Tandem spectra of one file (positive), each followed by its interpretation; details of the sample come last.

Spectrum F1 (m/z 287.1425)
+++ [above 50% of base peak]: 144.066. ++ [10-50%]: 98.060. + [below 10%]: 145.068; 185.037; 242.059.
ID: Likely formula C16H18N2O3 ([M+H]+, ion C16H19N2O3+). Estimated probability 0.92. Retention time: 4.1 min.

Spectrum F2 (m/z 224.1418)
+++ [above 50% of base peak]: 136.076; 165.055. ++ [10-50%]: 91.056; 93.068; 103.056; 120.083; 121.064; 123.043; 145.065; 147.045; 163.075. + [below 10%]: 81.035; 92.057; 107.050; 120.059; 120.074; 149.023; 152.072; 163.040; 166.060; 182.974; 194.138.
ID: Ion C11H18N3O2+; neutral C11H17N3O2, RDBE 5; structure open. Retention time: 6.1 min.
